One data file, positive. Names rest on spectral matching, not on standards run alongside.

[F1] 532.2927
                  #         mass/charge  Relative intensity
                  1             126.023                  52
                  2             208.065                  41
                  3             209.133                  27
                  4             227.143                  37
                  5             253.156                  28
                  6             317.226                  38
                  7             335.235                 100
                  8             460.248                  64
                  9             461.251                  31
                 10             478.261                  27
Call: C26H46NO8S+; most likely C26H45NO8S as [M+H]+. No structure assigned. tR 3.5 min.
Peak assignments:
  478.261: C26H40NO5S+ (3 H2O lost)
  460.248: C26H38NO4S+ (H8O4 lost)
  335.235: C24H31O+ (C2H15NO7S lost)
  227.143: C16H19O+
  209.133: C16H17+
  208.065: C7H14NO4S+
  126.023: C2H8NO3S+

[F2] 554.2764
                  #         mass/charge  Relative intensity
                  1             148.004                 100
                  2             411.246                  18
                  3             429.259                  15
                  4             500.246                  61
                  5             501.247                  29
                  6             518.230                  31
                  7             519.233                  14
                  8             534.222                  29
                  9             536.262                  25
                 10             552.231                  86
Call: C26H45NNaO8S+; most likely C26H45NO8S as [M+Na]+. No structure assigned. tR 4.0 min.
Peak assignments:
  536.262: C26H43NNaO7S+ (H2O lost)
  429.259: C24H38NaO5+ (C2H7NO3S lost)
  148.004: C2H7NNaO3S+

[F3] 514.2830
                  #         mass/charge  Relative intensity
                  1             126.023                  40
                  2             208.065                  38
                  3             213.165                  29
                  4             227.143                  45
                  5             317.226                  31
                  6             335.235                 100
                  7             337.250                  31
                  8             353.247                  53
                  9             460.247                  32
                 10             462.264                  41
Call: The ion is C26H44NO7S+. tR 4.0 min.
Peak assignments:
  353.247: C24H33O2+ (C2H11NO5S lost)
  337.250: C24H33O+ (C2H11NO6S lost)
  335.235: C24H31O+ (C2H13NO6S lost)
  317.226: C24H29+ (C2H15NO7S lost)
  227.143: C16H19O+
  208.065: C7H14NO4S+

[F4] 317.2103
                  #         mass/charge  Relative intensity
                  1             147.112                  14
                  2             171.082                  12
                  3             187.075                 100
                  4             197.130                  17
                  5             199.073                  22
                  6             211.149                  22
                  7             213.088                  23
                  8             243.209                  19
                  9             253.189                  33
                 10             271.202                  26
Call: The ion is C20H29O3+. tR 4.7 min.
Peak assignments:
  243.209: C18H27+ (C2H2O3 lost)
  211.149: C16H19+ (C4H10O3 lost)
  197.130: C15H17+ (C5H12O3 lost)
  187.075: C12H11O2+ (C8H18O lost)
  171.082: C12H11O+ (C8H18O2 lost)

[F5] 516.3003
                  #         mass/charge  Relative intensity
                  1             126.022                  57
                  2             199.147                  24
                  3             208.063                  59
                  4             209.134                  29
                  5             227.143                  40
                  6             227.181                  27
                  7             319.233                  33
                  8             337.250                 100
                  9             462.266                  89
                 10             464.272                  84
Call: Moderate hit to Taurocholic acid, CC12C(O)CC3C(C(O)CC4CC(O)CCC43C)C1CCC2C(C)CCC(O)=NCCS(=O)(=O)O; C26H45NO7S as [M+H]+. The formula is firmer than the structure. The isomer CC(CCC(=O)NCCS(=O)(=O)O)C1C(O)CC2C3C(O)CC4CC(O)CCC4(C)C3CCC21C fits about as well. tR 4.9 min.
Peak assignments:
  462.266: C26H40NO4S+ (3 H2O lost)
  337.250: C24H33O+ (C2H13NO6S lost)
  227.181: C14H27S+
  227.143: C16H19O+
  208.063: C7H14NO4S+
  199.147: C15H19+
  126.022: C2H8NO3S+

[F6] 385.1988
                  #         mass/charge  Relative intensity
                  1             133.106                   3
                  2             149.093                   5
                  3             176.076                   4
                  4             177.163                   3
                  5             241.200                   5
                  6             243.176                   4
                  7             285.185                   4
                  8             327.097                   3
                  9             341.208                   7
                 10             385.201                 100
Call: C21H30NaO5+; most likely C21H30O5 as [M+Na]+. No structure assigned. Another ion of the same compound would help confirm this. tR 5.5 min.
Peak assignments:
  385.201: C21H30NaO5+ (precursor)
  341.208: C20H30NaO3+ (CO2 lost)
  149.093: C8H14NaO+

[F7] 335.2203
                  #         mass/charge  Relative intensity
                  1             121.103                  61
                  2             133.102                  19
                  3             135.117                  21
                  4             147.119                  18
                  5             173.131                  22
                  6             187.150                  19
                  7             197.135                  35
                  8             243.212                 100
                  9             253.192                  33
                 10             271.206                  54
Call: C20H31O4+; most likely C20H30O4 as [M+H]+. No structure assigned. tR 5.5 min.
Peak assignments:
  271.206: C19H27O+ (CH2O2 + H2O lost)
  253.192: C19H25+ (CH6O4 lost)
  243.212: C18H27+ (C2H4O4 lost)
  173.131: C13H17+ (C7H14O4 lost)
  135.117: C10H15+
  133.102: C10H13+
Structure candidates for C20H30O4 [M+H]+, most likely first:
  18% C=CC1(C)CC(O)C2(CCC3C(C)(C(=O)O)CCCC3(C)C2=O)C1
  10% CC1(C(=O)O)CCCC2(C)C3CCC4CC3(CCC12)CC4C(=O)O
  5% Agathic acid, C=C1CCC2C(C)(C(=O)O)CCCC2(C)C1CCC(C)=CC(=O)O
  4% CC12CCC3C4(C)CCCC(C)(C(=O)O)C4CCC3(C1)C(O)C2=O
  4% CC1C(=O)C23CCC4C(C)(C(=O)O)CCCC4(C)C2(O)CCC1C3
  59% other

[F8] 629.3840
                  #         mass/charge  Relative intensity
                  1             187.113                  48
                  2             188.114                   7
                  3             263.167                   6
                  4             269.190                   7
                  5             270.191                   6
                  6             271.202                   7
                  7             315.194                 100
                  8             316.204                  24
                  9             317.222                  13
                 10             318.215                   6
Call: The ion is C40H53O6+. Another ion of the same compound would help confirm this. tR 5.8 min.
Peak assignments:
  315.194: C20H27O3+
  269.190: C19H25O+

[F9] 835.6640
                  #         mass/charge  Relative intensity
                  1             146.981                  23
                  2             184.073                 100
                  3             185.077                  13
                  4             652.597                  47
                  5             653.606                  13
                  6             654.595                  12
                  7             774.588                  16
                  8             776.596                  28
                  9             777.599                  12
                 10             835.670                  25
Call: The ion is C47H93N2NaO6P+. tR 7.6 min.
Peak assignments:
  835.670: C47H93N2NaO6P+ (precursor)
  776.596: C44H84NNaO6P+ (C3H9N lost)

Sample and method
Source given for the study: animalia
Instrument: maXis
Preparation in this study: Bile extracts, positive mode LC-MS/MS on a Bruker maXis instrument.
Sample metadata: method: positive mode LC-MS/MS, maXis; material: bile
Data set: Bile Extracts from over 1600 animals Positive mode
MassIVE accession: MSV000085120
